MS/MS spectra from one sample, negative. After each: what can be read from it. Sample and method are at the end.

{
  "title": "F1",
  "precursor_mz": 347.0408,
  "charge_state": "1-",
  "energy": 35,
  "peakList": [[78.9586,100,"O3P- metaphosphate"],[92.0248,4,"C4H2N3-"],[94.0038,2],[96.9691,38,"H2O4P- dihydrogen phosphate"],[135.0306,28,"C5H3N4O- (piece *n1cnc2c(=O)[nH]cnc21)"],[150.9794,3,"C3H4O5P- loss of C7H8N4O3"],[203.8140,2],[211.0006,12],[258.8207,2],[311.0280,2],[347.0389,38,"precursor"]]
}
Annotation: [M-H]- of Inosine-5'-monophosphate (C10H13N4O8P); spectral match. O=c1[nH]cnc2c1ncn2C1OC(COP(=O)(O)O)C(O)C1O. (Nucleosides, nucleotides, and analogues / Purine nucleotides). Eluted at 361 s.

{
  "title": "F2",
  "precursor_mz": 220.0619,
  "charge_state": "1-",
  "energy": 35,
  "peakList": [[99.9450,6],[104.0499,5,"C7H6N- loss of C4H4O4"],[129.8668,5],[129.9433,2],[132.0449,17,"C8H6NO- loss of C3H4O3"],[143.9346,3],[159.0321,7],[160.0399,100,"C9H6NO2- loss of C2H4O2"],[176.0345,8,"C9H6NO3- loss of C2H4O"],[188.0347,38,"C10H6NO3- loss of CH4O"],[220.0612,7,"precursor"]]
}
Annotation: Composition C11H10NO4-; not identified further. Confidence 1.00. Eluted at 362 s.

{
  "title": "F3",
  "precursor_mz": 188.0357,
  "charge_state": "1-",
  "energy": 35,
  "peakList": [[61.9880,9],[132.0448,45,"C8H6NO- loss of C2O2"],[141.8677,55],[143.8985,13],[159.0316,13,"C9H5NO2-•"],[159.8782,13],[160.0397,100,"C9H6NO2- loss of CO"],[188.0347,51,"precursor"]]
}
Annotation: Ion C10H6NO3-, likely [M-H]- of C10H7NO3; structure open. Confidence 0.97. Eluted at 362 s.
Possible structures for C10H7NO3 [M-H]- (probability): O=C1C=CC(=O)N1c1ccc(O)cc1, p=0.07; O=CC(=O)c1c[nH]c2ccc(O)cc12 (in silico), p=0.05; Petchine, O=c1ccoc(-c2ccc(O)cn2)c1, p=0.04; something else, p=0.84

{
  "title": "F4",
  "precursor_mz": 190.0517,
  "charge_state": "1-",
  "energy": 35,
  "peakList": [[100.9332,7],[101.9515,4],[116.0499,2],[132.0447,3],[142.0504,3],[144.0449,9,"C9H6NO- loss of CH2O2"],[146.0242,24],[146.0605,3],[147.0320,100,"C8H5NO2-•"],[148.0437,4],[159.0321,7],[160.0398,32,"C9H6NO2- loss of CH2O"],[162.0554,3],[172.0398,5,"C10H6NO2- loss of H2O"],[190.0503,43,"precursor"]]
}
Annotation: Composition C10H8NO3-; not identified further. Confidence 1.00. Eluted at 363 s.

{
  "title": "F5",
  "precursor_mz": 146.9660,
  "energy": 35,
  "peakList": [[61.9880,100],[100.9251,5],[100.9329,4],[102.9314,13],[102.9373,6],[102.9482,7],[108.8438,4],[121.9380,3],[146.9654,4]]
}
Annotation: No annotation. Eluted at 364 s.

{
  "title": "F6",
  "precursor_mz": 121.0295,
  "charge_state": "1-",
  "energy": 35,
  "peakList": [[55.9736,3],[80.9007,3],[92.0263,24,"C6H4O-•"],[93.0342,6,"C6H5O- loss of CO"],[110.1157,3],[121.0289,100,"precursor"]]
}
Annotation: Composition C7H5O2-; not identified further. Likely class: Organooxygen compounds. Confidence 1.00. Eluted at 364 s.

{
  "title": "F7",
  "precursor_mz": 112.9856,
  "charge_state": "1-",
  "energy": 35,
  "peakList": [[53.0097,14],[68.9953,100,"CF3- loss of CO2"],[68.9970,18],[77.8945,17],[79.1004,16],[84.9902,46,"CF3O- loss of CO"],[102.9031,15],[112.9848,57,"precursor"]]
}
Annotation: Ion C2F3O2-, likely [M-H]- of C2HF3O2; structure open. Likely class: Carboxylic acids and derivatives. Confidence 0.99. Eluted at 364 s.
Possible structures for C2HF3O2 [M-H]- (probability): Trifluoroacetic acid, O=C(O)C(F)(F)F, p=0.49; 2,2-difluoro-2-hydroxyacetyl fluoride, O=C(F)C(O)(F)F, p=0.22; fluoro 2,2-difluoroacetate, O=C(OF)C(F)F, p=0.04; something else, p=0.25

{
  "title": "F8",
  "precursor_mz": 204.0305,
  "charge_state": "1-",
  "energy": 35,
  "peakList": [[104.0500,3],[127.8697,3],[132.0449,12,"C8H6NO- loss of C2O3"],[133.0290,4],[159.0320,16,"C9H5NO2-•"],[160.0398,100,"C9H6NO2- loss of CO2"]]
}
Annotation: Ion C10H6NO4-, likely [M-H]- of C10H7NO4; structure open. Confidence 0.99. Eluted at 365 s.

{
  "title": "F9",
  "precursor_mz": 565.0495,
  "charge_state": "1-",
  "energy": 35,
  "peakList": [[78.9586,47,"O3P-"],[96.9692,28,"H2O4P-"],[111.0195,4,"C4H3N2O2-"],[138.9794,2,"C2H4O5P-"],[150.9796,4,"C3H4O5P-"],[158.9247,10],[192.9899,2,"C5H6O6P-"],[211.0008,10,"C5H8O7P-"],[241.0112,14,"C6H10O8P-"],[272.9565,10],[280.0224,5],[305.0175,2],[320.9773,6,"C6H11O11P2-"],[323.0276,100],[384.9834,9,"C9H11N2O11P2- loss of C6H12O6"],[402.9931,3,"C9H13N2O12P2- loss of C6H10O5"],[565.0464,68,"precursor"]]
}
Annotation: [M-H]- of Uridine diphosphate glucose (C15H24N2O17P2); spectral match. O=c1nc(O)ccn1C1OC(COP(=O)(O)OP(=O)(O)OC2OC(CO)C(O)C(O)C2O)C(O)C1O Stereochemistry is not determined. Eluted at 365 s.

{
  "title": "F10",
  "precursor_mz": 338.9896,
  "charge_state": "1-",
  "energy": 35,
  "peakList": [[78.9586,50,"O3P-"],[96.9692,100,"H2O4P-"],[102.9482,5],[138.9795,5,"C2H4O5P-"],[146.9382,3],[150.9796,4,"C3H4O5P- loss of C3H9O7P"],[158.9250,8],[174.8773,3],[176.9348,5],[241.0112,12,"C6H10O8P- loss of H3PO4"],[338.9876,16,"precursor"]]
}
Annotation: Ion C6H13O12P2-, likely [M-H]- of C6H14O12P2; structure open. Likely class: Organooxygen compounds. Confidence 0.99. Eluted at 365 s.
Possible structures for C6H14O12P2 [M-H]- (probability): Fosfructose, O=P(O)(O)OCC1OC(O)(COP(=O)(O)O)C(O)C1O, p=0.30; 1,6-di-O-phosphono-fructose, O=C(COP(=O)(O)O)C(O)C(O)C(O)COP(=O)(O)O, p=0.14; Fructose 2,6-bisphosphate, O=P(O)(O)OCC1OC(CO)(OP(=O)(O)O)C(O)C1O, p=0.13; something else, p=0.43

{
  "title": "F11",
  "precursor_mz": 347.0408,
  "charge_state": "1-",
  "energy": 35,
  "peakList": [[78.8866,2],[78.9586,100,"O3P- metaphosphate"],[92.0247,3,"C4H2N3-"],[96.9692,44,"H2O4P- dihydrogen phosphate"],[135.0306,28,"C5H3N4O- (piece *n1cnc2c(=O)[nH]cnc21)"],[138.9796,3],[150.9794,7,"C3H4O5P- loss of C7H8N4O3"],[166.7998,2],[211.0006,12],[233.2305,2],[312.1773,2],[347.0389,34,"precursor"]]
}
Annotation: [M-H]- of Inosine-5'-monophosphate (C10H13N4O8P); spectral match. O=c1[nH]cnc2c1ncn2C1OC(COP(=O)(O)O)C(O)C1O. Eluted at 366 s.

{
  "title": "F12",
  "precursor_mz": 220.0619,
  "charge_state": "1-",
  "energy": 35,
  "peakList": [[50.9302,7],[81.9167,9],[86.9735,9],[99.9451,19],[104.0496,7,"C7H6N- loss of C4H4O4"],[120.8658,8],[126.9256,8],[129.8665,9],[131.0372,14,"C8H5NO-•"],[132.0447,21,"C8H6NO- loss of C3H4O3"],[143.9344,10],[159.0320,11,"C9H5NO2-•"],[160.0398,100,"C9H6NO2- loss of C2H4O2"],[185.1755,8],[188.0346,45,"C10H6NO3- loss of CH4O"],[220.0602,10,"precursor"]]
}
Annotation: Composition C11H10NO4-; not identified further. Confidence 1.00. Eluted at 367 s.

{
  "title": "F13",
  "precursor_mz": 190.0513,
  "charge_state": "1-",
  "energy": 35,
  "peakList": [[99.9252,4],[100.9331,12],[101.9515,7],[104.0499,2],[116.0501,3],[132.0448,4],[142.0504,2],[143.8646,4],[144.0449,7,"C9H6NO- loss of CH2O2"],[145.9414,2],[146.0241,25],[147.0320,100,"C8H5NO2-•"],[148.0430,3],[159.0319,7],[160.0398,28,"C9H6NO2- loss of CH2O"],[162.0553,3],[172.0397,6,"C10H6NO2- loss of H2O"],[173.0473,2],[175.0273,3],[190.0503,41,"precursor"]]
}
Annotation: Composition C10H8NO3-; not identified further. Confidence 1.00. Eluted at 368 s.

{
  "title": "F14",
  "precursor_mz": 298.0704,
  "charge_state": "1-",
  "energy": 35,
  "peakList": [[78.9586,100,"O3P-"],[96.9692,44,"H2O4P-"],[160.8414,6],[298.0688,53,"precursor"]]
}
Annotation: Composition C9H17NO8P-; not identified further. Confidence 1.00. Eluted at 369 s.

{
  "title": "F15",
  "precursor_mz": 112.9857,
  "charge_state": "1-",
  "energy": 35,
  "peakList": [[63.8851,12],[68.9953,100,"CF3- loss of CO2"],[84.9901,40,"CF3O- loss of CO"],[87.9922,12],[112.9847,18,"precursor"]]
}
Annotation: Ion C2F3O2-, likely [M-H]- of C2HF3O2; structure open. Confidence 0.98. Eluted at 370 s.
Possible structures for C2HF3O2 [M-H]- (probability): Trifluoroacetic acid, O=C(O)C(F)(F)F, p=0.41; 2,2-difluoro-2-hydroxyacetyl fluoride, O=C(F)C(O)(F)F, p=0.22; difluoromethyl carbonofluoridate, O=C(F)OC(F)F, p=0.04; something else, p=0.33

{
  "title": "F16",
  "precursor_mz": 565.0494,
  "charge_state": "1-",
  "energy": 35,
  "peakList": [[78.9586,49,"O3P-"],[96.9692,31,"H2O4P-"],[111.0196,6,"C4H3N2O2-"],[138.9796,3,"C2H4O5P-"],[150.9797,5,"C3H4O5P-"],[158.9248,12],[192.9901,3,"C5H6O6P-"],[211.0007,10,"C5H8O7P-"],[241.0112,15,"C6H10O8P-"],[272.9564,11],[280.0220,6,"C8H11NO8P-"],[305.0175,2],[320.9776,6],[323.0276,100],[384.9832,10,"C9H11N2O11P2- loss of C6H12O6"],[402.9936,3,"C9H13N2O12P2- loss of C6H10O5"],[565.0462,73,"precursor"]]
}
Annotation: [M-H]- of Uridine diphosphate glucose (C15H24N2O17P2); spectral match. O=c1nc(O)ccn1C1OC(COP(=O)(O)OP(=O)(O)OC2OC(CO)C(O)C(O)C2O)C(O)C1O Isomers are not excluded. Eluted at 370 s.

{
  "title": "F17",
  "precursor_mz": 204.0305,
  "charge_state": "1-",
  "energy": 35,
  "peakList": [[104.0501,4],[105.0340,2],[127.8696,5],[132.0448,11,"C8H6NO- loss of C2O3"],[133.0288,4],[159.0320,13,"C9H5NO2-•"],[160.0398,100,"C9H6NO2- loss of CO2"]]
}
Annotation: Ion C10H6NO4-, likely [M-H]- of C10H7NO4; structure open. Confidence 0.99. Eluted at 371 s.

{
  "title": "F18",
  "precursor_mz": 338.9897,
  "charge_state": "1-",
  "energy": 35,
  "peakList": [[78.9586,49,"O3P-"],[96.9692,100,"H2O4P-"],[102.9483,4],[138.9795,3],[146.9380,3],[150.9786,2],[158.9248,11],[176.9350,5],[218.8679,2],[241.0113,15,"C6H10O8P- loss of H3PO4"],[338.9883,19,"precursor"]]
}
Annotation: Ion C6H13O12P2-, likely [M-H]- of C6H14O12P2; structure open. Confidence 0.99. Eluted at 371 s.
Possible structures for C6H14O12P2 [M-H]- (probability): Fosfructose, O=P(O)(O)OCC1OC(O)(COP(=O)(O)O)C(O)C1O, p=0.30; 1,6-di-O-phosphono-fructose, O=C(COP(=O)(O)O)C(O)C(O)C(O)COP(=O)(O)O, p=0.14; Fructose 2,6-bisphosphate, O=P(O)(O)OCC1OC(CO)(OP(=O)(O)O)C(O)C1O, p=0.13; something else, p=0.43

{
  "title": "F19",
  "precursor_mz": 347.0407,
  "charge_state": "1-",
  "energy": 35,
  "peakList": [[57.9106,2],[78.9586,100,"O3P- metaphosphate"],[92.0248,3,"C4H2N3-"],[96.9692,40,"H2O4P- dihydrogen phosphate"],[135.0306,25,"C5H3N4O- (piece *n1cnc2c(=O)[nH]cnc21)"],[138.9797,2],[150.9794,6,"C3H4O5P- loss of C7H8N4O3"],[211.0003,6,"C5H8O7P- (piece *C1OC(COP(=O)(O)O)C(O)C1O)"],[265.8521,2],[347.0388,41,"precursor"]]
}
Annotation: [M-H]- of Inosine-5'-monophosphate (C10H13N4O8P); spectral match. O=c1[nH]cnc2c1ncn2C1OC(COP(=O)(O)O)C(O)C1O. (Nucleosides, nucleotides, and analogues > Purine nucleotides). Eluted at 371 s.

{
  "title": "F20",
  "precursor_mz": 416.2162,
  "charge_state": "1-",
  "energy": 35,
  "peakList": [[115.0507,2],[131.0821,90,"C5H11N2O2-"],[152.0708,6,"C8H10NO2-"],[174.0876,14,"C6H12N3O3-"],[182.0812,4,"C9H12NO3-"],[200.1763,12,"C10H22N3O-"],[211.1077,4,"C10H15N2O3-"],[218.0275,2],[227.1396,4,"C11H19N2O3- loss of C6H11N3O4"],[244.1655,12,"C11H22N3O3- loss of C6H8N2O4"],[257.1977,22,"C12H25N4O2- loss of C5H5NO5"],[299.2074,8,"C14H27N4O3- loss of C3H3NO4"],[313.1877,2],[325.1871,6,"C15H25N4O4- loss of C2H5NO3"],[343.1976,79,"C15H27N4O5- loss of C2H3NO2"],[355.1989,14],[369.1770,6,"C16H25N4O6- loss of CH5NO"],[373.2081,100,"C16H29N4O6- loss of HNCO"],[386.2037,20,"C16H28N5O6- loss of CH2O"],[398.2027,3],[399.1875,7,"C17H27N4O7- loss of NH3"],[416.2139,100,"precursor"]]
}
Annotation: Ion C17H30N5O7-, likely [M-H]- of C17H31N5O7; structure open. Confidence 0.98. Eluted at 372 s.

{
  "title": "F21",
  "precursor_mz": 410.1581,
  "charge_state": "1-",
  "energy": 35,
  "peakList": [[76.8874,11],[78.9584,13],[96.9690,56],[130.0614,26,"C4H8N3O2-"],[138.9798,16],[154.0614,15,"C6H8N3O2-"],[160.9610,16],[180.0657,54,"C9H10NO3-"],[191.9343,12],[199.0005,15],[250.1187,37,"C12H16N3O3- loss of C6H8O5"],[336.1194,100],[366.1301,72],[380.1437,20,"C17H22N3O7- loss of CH2O"],[410.1551,22,"precursor"]]
}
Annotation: Composition C18H24N3O8-; not identified further. Likely class: Polypeptides. Confidence 1.00. Eluted at 373 s.

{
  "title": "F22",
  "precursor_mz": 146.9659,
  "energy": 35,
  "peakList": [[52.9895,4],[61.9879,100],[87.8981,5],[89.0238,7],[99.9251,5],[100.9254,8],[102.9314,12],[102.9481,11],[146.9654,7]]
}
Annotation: Unassigned. Eluted at 374 s.

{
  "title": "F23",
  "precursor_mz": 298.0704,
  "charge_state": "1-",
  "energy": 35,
  "peakList": [[78.9586,100,"O3P-"],[96.9692,48,"H2O4P-"],[298.0689,73,"precursor"]]
}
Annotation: Composition C9H17NO8P-; not identified further. Likely class: Carboxylic acids and derivatives. Confidence 1.00. Eluted at 374 s.

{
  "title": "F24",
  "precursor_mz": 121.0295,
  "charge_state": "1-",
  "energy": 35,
  "peakList": [[86.9819,3],[92.0263,20,"C6H4O-•"],[93.0341,4,"C6H5O- loss of CO"],[121.0290,100,"precursor"]]
}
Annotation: Composition C7H5O2-; not identified further. Confidence 1.00. Eluted at 374 s.

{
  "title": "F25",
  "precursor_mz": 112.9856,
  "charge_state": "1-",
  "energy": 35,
  "peakList": [[54.0198,15],[68.9951,100,"CF3- loss of CO2"],[84.9900,60,"CF3O- loss of CO"],[112.9846,26,"precursor"]]
}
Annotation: Ion C2F3O2-, likely [M-H]- of C2HF3O2; structure open. Likely class: Carboxylic acids and derivatives. Confidence 0.98. Eluted at 375 s.
Possible structures for C2HF3O2 [M-H]- (probability): Trifluoroacetic acid, O=C(O)C(F)(F)F, p=0.42; 2,2-difluoro-2-hydroxyacetyl fluoride, O=C(F)C(O)(F)F, p=0.14; difluoromethyl carbonofluoridate, O=C(F)OC(F)F, p=0.03; something else, p=0.41

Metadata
Sample origin: Homo sapiens
Instrument: Thermo Fusion Tribrid Orbitrap
Material: colon biopsy
Clinical group: non-IBD control
Treatment: none (non-IBD control)
Run details: sample source: Biopsy; chromatography: Reversed phase; ACQUITY UPLC CSH C18 (100 x 1 mm, 1.7 um); factor: Control
Title: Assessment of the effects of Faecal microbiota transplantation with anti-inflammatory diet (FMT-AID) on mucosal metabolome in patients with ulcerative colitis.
